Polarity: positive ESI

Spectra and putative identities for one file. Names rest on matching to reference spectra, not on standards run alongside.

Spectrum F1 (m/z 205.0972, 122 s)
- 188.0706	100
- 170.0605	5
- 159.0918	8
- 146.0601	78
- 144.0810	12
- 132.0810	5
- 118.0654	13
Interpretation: [M+H]+ of Tryptophan (C11H12N2O2); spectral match. NC(Cc1c[nH]c2ccccc12)C(=O)O Alternative with the same formula: O=C(O)CNCc1c[nH]c2ccccc12.
Fragment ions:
- 118.0654 C8H8N+ (C3H5NO2 lost)
- 132.0810 C9H10N+ (C2H3NO2 lost)
- 144.0810 C10H10N+ (CH3NO2 lost)
- 146.0601 C9H8NO+ (C2H5NO lost)
- 159.0918 C10H11N2+ (CH2O2 lost)
- 170.0605 C11H8NO+ (H2O + NH3 lost)
- 188.0706 C11H10NO2+ (NH3 lost)

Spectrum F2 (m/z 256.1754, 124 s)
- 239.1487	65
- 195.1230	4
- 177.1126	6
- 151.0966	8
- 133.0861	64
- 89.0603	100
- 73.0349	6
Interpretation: pentaethylene glycol, OCCOCCOCCOCCOCCO; C10H22O6, [M+NH4]+. No standard was run. Likely class: Organooxygen compounds.
Possible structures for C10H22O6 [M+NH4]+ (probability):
- pentaethylene glycol, OCCOCCOCCOCCOCCO, p=0.91
- not listed, p=0.09
Fragment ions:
- 89.0603 C4H9O2+ (C6H17NO4 lost)
- 133.0861 C6H13O3+ (C4H13NO3 lost)
- 151.0966 C6H15O4+ (C4H11NO2 lost)
- 177.1126 C8H17O4+ (C2H9NO2 lost)
- 195.1230 C8H19O5+ (C2H7NO lost)
- 239.1487 C10H23O6+ (NH3 lost)

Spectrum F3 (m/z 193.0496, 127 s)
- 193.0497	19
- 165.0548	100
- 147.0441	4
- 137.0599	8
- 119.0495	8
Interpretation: Ion formula C10H9O4+; adduct and structure open.
Fragment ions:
- 119.0495 C8H7O+ (C2H2O3 lost)
- 137.0599 C8H9O2+ (C2O2 lost)
- 147.0441 C9H7O2+ (CH2O2 lost)
- 165.0548 C9H9O3+ (CO lost)
- 193.0497 C10H9O4+ (precursor)

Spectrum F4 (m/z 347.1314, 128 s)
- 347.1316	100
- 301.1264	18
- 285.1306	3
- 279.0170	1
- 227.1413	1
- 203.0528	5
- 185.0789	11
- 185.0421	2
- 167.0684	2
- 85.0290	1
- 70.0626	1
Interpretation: C13H24NaO9+; most likely C13H24O9 as [M+Na]+. No structure assigned.
Possible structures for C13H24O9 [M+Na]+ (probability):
- O=C(O)C(O)CCCCCOC1OC(CO)C(O)C(O)C1O (in silico), p=0.11
- not listed, p=0.89
Fragment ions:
- 85.0290 C4H5O2+
- 167.0684 C7H12NaO3+ (C6H12O6 lost)
- 185.0421 C6H10NaO5+ (C7H14O4 lost)
- 185.0789 C7H14NaO4+ (C6H10O5 lost)
- 203.0528 C6H12NaO6+ (C7H12O3 lost)
- 285.1306 C12H22NaO6+ (CH2O3 lost)
- 301.1264 C12H22NaO7+ (CH2O2 lost)
- 347.1316 C13H24NaO9+ (precursor)

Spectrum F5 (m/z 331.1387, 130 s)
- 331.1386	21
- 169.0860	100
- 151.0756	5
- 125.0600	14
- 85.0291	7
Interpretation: C15H23O8+; most likely C15H22O8 as [M+H]+. No structure assigned.
Fragment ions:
- 85.0291 C4H5O2+
- 125.0600 C7H9O2+
- 151.0756 C9H11O2+ (C6H12O6 lost)
- 169.0860 C9H13O3+ (C6H10O5 lost)
- 331.1386 C15H23O8+ (precursor)

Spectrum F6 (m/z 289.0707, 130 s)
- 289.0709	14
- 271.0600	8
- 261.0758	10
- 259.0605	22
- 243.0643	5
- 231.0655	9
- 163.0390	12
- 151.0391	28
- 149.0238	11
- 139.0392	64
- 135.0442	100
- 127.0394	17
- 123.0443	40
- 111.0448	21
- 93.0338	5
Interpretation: Ion formula C15H13O6+; adduct and structure open.
Fragment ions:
- 93.0338 C6H5O+ (C9H8O5 lost)
- 111.0448 C6H7O2+ (C9H6O4 lost)
- 123.0443 C7H7O2+ (C8H6O4 lost)
- 127.0394 C6H7O3+ (C9H6O3 lost)
- 135.0442 C8H7O2+ (C7H6O4 lost)
- 139.0392 C7H7O3+ (C8H6O3 lost)
- 149.0238 C8H5O3+ (C7H8O3 lost)
- 151.0391 C8H7O3+ (C7H6O3 lost)
- 163.0390 C9H7O3+ (C6H6O3 lost)
- 231.0655 C13H11O4+ (C2H2O2 lost)
- 259.0605 C14H11O5+ (CH2O lost)
- 261.0758 C14H13O5+ (CO lost)
- 271.0600 C15H11O5+ (H2O lost)
- 289.0709 C15H13O6+ (precursor)

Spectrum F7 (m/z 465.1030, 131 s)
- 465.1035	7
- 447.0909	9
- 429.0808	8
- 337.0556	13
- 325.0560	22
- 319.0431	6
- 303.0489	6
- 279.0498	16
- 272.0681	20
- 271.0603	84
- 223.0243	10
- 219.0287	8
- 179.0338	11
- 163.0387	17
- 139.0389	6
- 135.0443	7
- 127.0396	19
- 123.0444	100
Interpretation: Ion formula C21H21O12+; adduct and structure open.
Fragment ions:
- 123.0444 C7H7O2+
- 127.0396 C6H7O3+
- 135.0443 C8H7O2+
- 139.0389 C7H7O3+
- 163.0387 C9H7O3+
- 179.0338 C9H7O4+
- 219.0287 C11H7O5+
- 223.0243 C10H7O6+
- 271.0603 C15H11O5+ (C6H10O7 lost)
- 272.0681 C15H12O5+•
- 279.0498 C13H11O7+ (C8H10O5 lost)
- 325.0560 C14H13O9+ (C7H8O3 lost)
- 337.0556 C15H13O9+ (C6H8O3 lost)
- 465.1035 C21H21O12+ (precursor)

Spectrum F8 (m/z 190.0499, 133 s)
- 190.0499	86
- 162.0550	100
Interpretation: C10H8NO3+; most likely C10H7NO3 as [M+H]+. No structure assigned.
Possible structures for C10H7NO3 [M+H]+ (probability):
- Kynurenic acid, O=C(O)c1cc(=O)c2ccccc2[nH]1, p=0.41
- (8-hydroxyquinolin-2-yl) formate, O=COc1ccc2cccc(O)c2n1, p=0.05
- not listed, p=0.54
Fragment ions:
- 162.0550 C9H8NO2+ (CO lost)
- 190.0499 C10H8NO3+ (precursor)

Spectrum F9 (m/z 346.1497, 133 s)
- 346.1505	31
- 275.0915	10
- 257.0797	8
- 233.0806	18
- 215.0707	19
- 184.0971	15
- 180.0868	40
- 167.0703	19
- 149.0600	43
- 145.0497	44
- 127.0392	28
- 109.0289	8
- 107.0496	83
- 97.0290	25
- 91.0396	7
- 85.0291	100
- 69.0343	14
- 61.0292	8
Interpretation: Ion formula C15H24NO8+; adduct and structure open.
Fragment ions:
- 61.0292 C2H5O2+
- 69.0343 C4H5O+
- 85.0291 C4H5O2+
- 91.0396 C3H7O3+
- 97.0290 C5H5O2+
- 107.0496 C7H7O+
- 109.0289 C6H5O2+
- 127.0392 C6H7O3+
- 145.0497 C6H9O4+
- 149.0600 C9H9O2+ (C6H15NO6 lost)
- 167.0703 C9H11O3+ (C6H13NO5 lost)
- 180.0868 C6H14NO5+ (C9H10O3 lost)
- 184.0971 C9H14NO3+ (C6H10O5 lost)
- 215.0707 C13H11O3+ (C2H13NO5 lost)
- 233.0806 C13H13O4+ (C2H11NO4 lost)
- 275.0915 C15H15O5+ (H9NO3 lost)
- 346.1505 C15H24NO8+ (precursor)

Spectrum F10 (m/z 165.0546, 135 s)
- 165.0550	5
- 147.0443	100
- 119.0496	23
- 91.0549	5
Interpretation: Ion formula C9H9O3+; adduct and structure open.
Fragment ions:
- 91.0549 C7H7+ (C2H2O3 lost)
- 119.0496 C8H7O+ (CH2O2 lost)
- 147.0443 C9H7O2+ (H2O lost)
- 165.0550 C9H9O3+ (precursor)

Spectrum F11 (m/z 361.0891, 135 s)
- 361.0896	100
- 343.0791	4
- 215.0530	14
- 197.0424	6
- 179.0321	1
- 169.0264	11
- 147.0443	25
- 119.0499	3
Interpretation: Neutral formula C16H18O8 ([M+Na]+); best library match 1,3,4-trihydroxy-5-[(E)-3-(4-hydroxyphenyl)prop-2-enoyl]oxycyclohexane-1-carboxylic acid, SMILES O=C(C=Cc1ccc(O)cc1)OC1CC(O)(C(=O)O)CC(O)C1O.
Fragment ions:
- 119.0499 C8H7O+
- 147.0443 C9H7O2+ coumaroyl acylium
- 169.0264 C9H6NaO2+ (C7H12O6 lost)
- 179.0321 C7H8NaO4+ (C9H10O4 lost)
- 197.0424 C7H10NaO5+ (C9H8O3 lost)
- 215.0530 C7H12NaO6+ (C9H6O2 lost)
- 343.0791 C16H16NaO7+ (H2O lost)
- 361.0896 C16H18NaO8+ (precursor)

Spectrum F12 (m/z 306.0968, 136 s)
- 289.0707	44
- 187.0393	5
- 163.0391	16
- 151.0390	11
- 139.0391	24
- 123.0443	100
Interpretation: C15H16NO6+; most likely C15H12O6 as [M+NH4]+. No structure assigned.
Fragment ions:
- 123.0443 C7H7O2+ (C8H9NO4 lost)
- 139.0391 C7H7O3+ (C8H9NO3 lost)
- 151.0390 C8H7O3+ (C7H9NO3 lost)
- 163.0391 C9H7O3+ (C6H9NO3 lost)
- 187.0393 C11H7O3+ (C4H9NO3 lost)
- 289.0707 C15H13O6+ (NH3 lost)

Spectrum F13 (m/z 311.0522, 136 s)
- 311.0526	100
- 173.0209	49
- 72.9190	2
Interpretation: C15H12NaO6+; most likely C15H12O6 as [M+Na]+. No structure assigned. Another ion of the same compound would help confirm this.
Fragment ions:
- 173.0209 C8H6NaO3+ (C7H6O3 lost)
- 311.0526 C15H12NaO6+ (precursor)

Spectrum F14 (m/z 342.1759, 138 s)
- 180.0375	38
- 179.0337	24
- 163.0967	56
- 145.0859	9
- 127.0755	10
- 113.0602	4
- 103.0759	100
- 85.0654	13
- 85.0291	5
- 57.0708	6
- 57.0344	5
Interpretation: C13H28NO9+; most likely C13H24O9 as [M+NH4]+. No structure assigned. Likely class: Fatty Acyls.
Fragment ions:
- 57.0344 C3H5O+
- 57.0708 C4H9+
- 85.0291 C4H5O2+
- 85.0654 C5H9O+
- 103.0759 C5H11O2+
- 113.0602 C6H9O2+
- 127.0755 C7H11O2+
- 145.0859 C7H13O3+ (C6H15NO6 lost)
- 163.0967 C7H15O4+ (C6H13NO5 lost)
- 179.0337 C9H7O4+ (C4H21NO5 lost)

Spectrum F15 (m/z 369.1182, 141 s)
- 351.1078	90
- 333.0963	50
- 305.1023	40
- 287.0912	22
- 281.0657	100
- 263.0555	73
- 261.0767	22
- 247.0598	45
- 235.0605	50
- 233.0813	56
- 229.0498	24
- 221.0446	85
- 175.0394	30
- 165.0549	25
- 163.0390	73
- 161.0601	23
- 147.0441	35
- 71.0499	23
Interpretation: C17H21O9+; most likely C17H20O9 as [M+H]+. No structure assigned.
Fragment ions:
- 71.0499 C4H7O+
- 147.0441 C9H7O2+
- 161.0601 C10H9O2+
- 163.0390 C9H7O3+
- 165.0549 C9H9O3+
- 175.0394 C10H7O3+ (C7H14O6 lost)
- 221.0446 C11H9O5+ (C6H12O4 lost)
- 233.0813 C13H13O4+ (C4H8O5 lost)
- 235.0605 C12H11O5+ (C5H10O4 lost)
- 247.0598 C13H11O5+ (C4H10O4 lost)
- 261.0767 C14H13O5+ (C3H8O4 lost)
- 263.0555 C13H11O6+ (C4H10O3 lost)
- 281.0657 C13H13O7+ (C4H8O2 lost)
- 287.0912 C16H15O5+ (CH6O4 lost)
- 305.1023 C16H17O6+ (CH2O2 + H2O lost)
- 351.1078 C17H19O8+ (H2O lost)

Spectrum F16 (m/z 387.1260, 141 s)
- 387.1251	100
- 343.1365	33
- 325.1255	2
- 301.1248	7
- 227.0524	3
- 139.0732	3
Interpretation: C15H24NaO10+; most likely C15H24O10 as [M+Na]+. No structure assigned.
Fragment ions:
- 139.0732 C6H12NaO2+
- 227.0524 C8H12NaO6+ (C7H12O4 lost)
- 325.1255 C14H22NaO7+ (CH2O3 lost)
- 343.1365 C14H24NaO8+ (CO2 lost)
- 387.1251 C15H24NaO10+ (precursor)

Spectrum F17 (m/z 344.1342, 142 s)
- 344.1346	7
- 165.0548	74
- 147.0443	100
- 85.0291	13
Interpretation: C15H22NO8+; most likely C15H18O8 as [M+NH4]+. No structure assigned. Likely class: Organooxygen compounds.
Possible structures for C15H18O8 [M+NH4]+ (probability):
- O=C(O)C=Cc1ccc(OC2OC(CO)C(O)C(O)C2O)cc1, p=0.30
- Coumaroyl Hexoside, O=C(C=Cc1ccc(O)cc1)OC1OC(CO)C(O)C(O)C1O, p=0.08
- O=C(O)C=Cc1ccccc1OC1OC(CO)C(O)C(O)C1O, p=0.05
- not listed, p=0.57
Fragment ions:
- 85.0291 C4H5O2+
- 147.0443 C9H7O2+ (C6H15NO6 lost)
- 165.0548 C9H9O3+ (C6H13NO5 lost)
- 344.1346 C15H22NO8+ (precursor)

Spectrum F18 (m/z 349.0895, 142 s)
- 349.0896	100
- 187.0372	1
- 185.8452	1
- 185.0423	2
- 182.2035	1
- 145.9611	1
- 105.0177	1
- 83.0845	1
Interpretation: C15H18NaO8+; most likely C15H18O8 as [M+Na]+. No structure assigned.
Possible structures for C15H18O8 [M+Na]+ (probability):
- O=C(O)C=Cc1ccccc1OC1OC(CO)C(O)C(O)C1O, p=0.15
- O=C(O)C=Cc1ccc(OC2OC(CO)C(O)C(O)C2O)cc1, p=0.05
- not listed, p=0.80
Fragment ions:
- 105.0177 C3H5O4+
- 185.0423 C6H10NaO5+ (C9H8O3 lost)
- 187.0372 C9H8NaO3+ (C6H10O5 lost)
- 349.0896 C15H18NaO8+ (precursor)

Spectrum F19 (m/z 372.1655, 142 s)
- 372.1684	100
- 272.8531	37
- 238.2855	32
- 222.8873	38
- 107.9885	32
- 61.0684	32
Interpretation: No confident match or formula.

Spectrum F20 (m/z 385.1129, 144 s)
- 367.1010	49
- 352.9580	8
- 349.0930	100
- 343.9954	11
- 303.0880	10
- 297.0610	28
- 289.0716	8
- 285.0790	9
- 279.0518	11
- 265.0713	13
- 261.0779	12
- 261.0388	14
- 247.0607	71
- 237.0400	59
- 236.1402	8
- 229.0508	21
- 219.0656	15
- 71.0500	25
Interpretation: Ion formula C17H21O10+; adduct and structure open.
Fragment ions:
- 71.0500 C4H7O+
- 219.0656 C12H11O4+ (C5H10O6 lost)
- 237.0400 C11H9O6+ (C6H12O4 lost)
- 247.0607 C13H11O5+ (C4H10O5 lost)
- 265.0713 C13H13O6+ (C4H8O4 lost)
- 289.0716 C15H13O6+ (C2H8O4 lost)
- 297.0610 C13H13O8+ (C4H8O2 lost)
- 349.0930 C17H17O8+ (2 H2O lost)

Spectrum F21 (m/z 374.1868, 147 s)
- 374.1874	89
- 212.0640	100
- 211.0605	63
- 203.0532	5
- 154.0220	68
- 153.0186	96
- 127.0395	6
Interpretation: No annotation.

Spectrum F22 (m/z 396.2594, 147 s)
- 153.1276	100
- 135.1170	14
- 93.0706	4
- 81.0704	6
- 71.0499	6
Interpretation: C18H38NO8+; most likely C18H34O8 as [M+NH4]+. No structure assigned.
Fragment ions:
- 71.0499 C4H7O+
- 81.0704 C6H9+
- 93.0706 C7H9+
- 135.1170 C10H15+
- 153.1276 C10H17O+

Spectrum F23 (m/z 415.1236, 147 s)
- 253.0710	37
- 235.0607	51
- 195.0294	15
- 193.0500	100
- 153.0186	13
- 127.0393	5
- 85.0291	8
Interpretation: Ion formula C18H23O11+; adduct and structure open.
Fragment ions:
- 85.0291 C4H5O2+
- 127.0393 C6H7O3+
- 153.0186 C7H5O4+
- 193.0500 C10H9O4+
- 195.0294 C9H7O5+
- 235.0607 C12H11O5+ (C6H12O6 lost)
- 253.0710 C12H13O6+ (C6H10O5 lost)

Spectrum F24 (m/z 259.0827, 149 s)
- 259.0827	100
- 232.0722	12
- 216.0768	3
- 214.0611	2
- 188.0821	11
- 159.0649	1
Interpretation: C12H11N4O3+; most likely C12H10N4O3 as [M+H]+. No structure assigned. Likely class: Pteridines and derivatives.
Possible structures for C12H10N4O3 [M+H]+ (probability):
- 8-methoxy-7-methyl-1H-benzo[g]pteridine-2,4-dione, COc1cc2nc3[nH]c(=O)[nH]c(=O)c3nc2cc1C, p=0.10
- 11-hydroxylumichrome, Cc1cc2nc3[nH]c(=O)[nH]c(=O)c3nc2cc1CO, p=0.07
- not listed, p=0.83
Fragment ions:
- 188.0821 C10H10N3O+ (C2HNO2 lost)
- 214.0611 C11H8N3O2+ (CH3NO lost)
- 216.0768 C11H10N3O2+ (HNCO lost)
- 232.0722 C11H10N3O3+ (HCN lost)
- 259.0827 C12H11N4O3+ (precursor)

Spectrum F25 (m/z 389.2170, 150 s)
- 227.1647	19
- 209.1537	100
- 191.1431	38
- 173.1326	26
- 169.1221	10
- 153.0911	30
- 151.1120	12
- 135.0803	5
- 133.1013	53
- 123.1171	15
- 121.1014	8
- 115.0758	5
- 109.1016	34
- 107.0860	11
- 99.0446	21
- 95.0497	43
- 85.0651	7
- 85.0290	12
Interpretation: C19H33O8+; most likely C19H32O8 as [M+H]+. No structure assigned.
Fragment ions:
- 85.0290 C4H5O2+
- 85.0651 C5H9O+
- 95.0497 C6H7O+
- 99.0446 C5H7O2+
- 107.0860 C8H11+
- 109.1016 C8H13+
- 115.0758 C6H11O2+
- 121.1014 C9H13+
- 123.1171 C9H15+
- 133.1013 C10H13+
- 135.0803 C9H11O+
- 151.1120 C10H15O+
- 153.0911 C9H13O2+
- 169.1221 C10H17O2+
- 173.1326 C13H17+
- 191.1431 C13H19O+ (C6H14O7 lost)
- 209.1537 C13H21O2+ (C6H12O6 lost)
- 227.1647 C13H23O3+ (C6H10O5 lost)

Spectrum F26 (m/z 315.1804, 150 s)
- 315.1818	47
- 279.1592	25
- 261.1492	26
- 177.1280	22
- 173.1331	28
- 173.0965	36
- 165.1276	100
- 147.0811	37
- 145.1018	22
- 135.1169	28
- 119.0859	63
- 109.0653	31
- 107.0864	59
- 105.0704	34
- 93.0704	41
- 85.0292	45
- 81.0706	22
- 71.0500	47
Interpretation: Ion formula C16H27O6+; adduct and structure open.
Fragment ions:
- 71.0500 C4H7O+
- 81.0706 C6H9+
- 85.0292 C4H5O2+
- 93.0704 C7H9+
- 105.0704 C8H9+
- 107.0864 C8H11+
- 109.0653 C7H9O+
- 119.0859 C9H11+ (C7H16O6 lost)
- 135.1169 C10H15+ (C6H12O6 lost)
- 145.1018 C11H13+ (C5H14O6 lost)
- 147.0811 C10H11O+ (C6H16O5 lost)
- 165.1276 C11H17O+ (C5H10O5 lost)
- 173.0965 C12H13O+ (C4H14O5 lost)
- 173.1331 C13H17+ (C3H10O6 lost)
- 177.1280 C12H17O+ (C4H10O5 lost)
- 261.1492 C16H21O3+ (3 H2O lost)
- 279.1592 C16H23O4+ (2 H2O lost)
- 315.1818 C16H27O6+ (precursor)

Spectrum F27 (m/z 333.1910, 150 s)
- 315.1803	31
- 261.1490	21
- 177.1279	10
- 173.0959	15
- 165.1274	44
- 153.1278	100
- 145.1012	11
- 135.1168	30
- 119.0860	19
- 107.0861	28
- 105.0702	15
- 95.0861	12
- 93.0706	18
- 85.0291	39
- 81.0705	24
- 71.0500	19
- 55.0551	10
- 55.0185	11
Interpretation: C16H29O7+; most likely C16H28O7 as [M+H]+. No structure assigned.
Fragment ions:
- 55.0185 C3H3O+
- 55.0551 C4H7+
- 71.0500 C4H7O+
- 81.0705 C6H9+
- 85.0291 C4H5O2+
- 93.0706 C7H9+
- 95.0861 C7H11+
- 105.0702 C8H9+
- 107.0861 C8H11+
- 119.0860 C9H11+
- 135.1168 C10H15+ (C6H14O7 lost)
- 145.1012 C11H13+ (C5H16O7 lost)
- 153.1278 C10H17O+ (C6H12O6 lost)
- 165.1274 C11H17O+ (C5H12O6 lost)
- 173.0959 C12H13O+ (C4H16O6 lost)
- 177.1279 C12H17O+ (C4H12O6 lost)
- 261.1490 C16H21O3+ (H8O4 lost)
- 315.1803 C16H27O6+ (H2O lost)

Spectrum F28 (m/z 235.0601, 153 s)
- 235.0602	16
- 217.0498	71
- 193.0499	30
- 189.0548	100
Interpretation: C12H11O5+; most likely C12H10O5 as [M+H]+. No structure assigned.
Possible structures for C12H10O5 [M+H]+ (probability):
- Cc1cc(=O)c2c(CC(=O)O)cc(O)cc2o1, p=0.12
- Anhydrobrazilic Acid, COc1ccc2c(=O)c(CC(=O)O)coc2c1, p=0.08
- 6-acetyl-5,7-dihydroxy-2-methylchromen-4-one, CC(=O)c1c(O)cc2oc(C)cc(=O)c2c1O, p=0.04
- not listed, p=0.76
Fragment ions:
- 189.0548 C11H9O3+ (CH2O2 lost)
- 193.0499 C10H9O4+ (C2H2O lost)
- 217.0498 C12H9O4+ (H2O lost)
- 235.0602 C12H11O5+ (precursor)

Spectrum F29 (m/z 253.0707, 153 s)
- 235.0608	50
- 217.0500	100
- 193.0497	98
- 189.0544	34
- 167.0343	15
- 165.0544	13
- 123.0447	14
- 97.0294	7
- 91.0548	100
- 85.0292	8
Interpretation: C12H13O6+; most likely C12H12O6 as [M+H]+. No structure assigned.
Possible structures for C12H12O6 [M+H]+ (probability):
- CC1(O)CC(=O)c2c(CC(=O)O)cc(O)cc2O1 (in silico), p=0.12
- not listed, p=0.88
Fragment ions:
- 85.0292 C4H5O2+ (C8H8O4 lost)
- 91.0548 C7H7+ (C5H6O6 lost)
- 97.0294 C5H5O2+ (C7H8O4 lost)
- 123.0447 C7H7O2+ (C5H6O4 lost)
- 165.0544 C9H9O3+ (C3H4O3 lost)
- 167.0343 C8H7O4+ (C4H6O2 lost)
- 189.0544 C11H9O3+ (CH2O2 + H2O lost)
- 193.0497 C10H9O4+ (C2H4O2 lost)
- 217.0500 C12H9O4+ (2 H2O lost)
- 235.0608 C12H11O5+ (H2O lost)
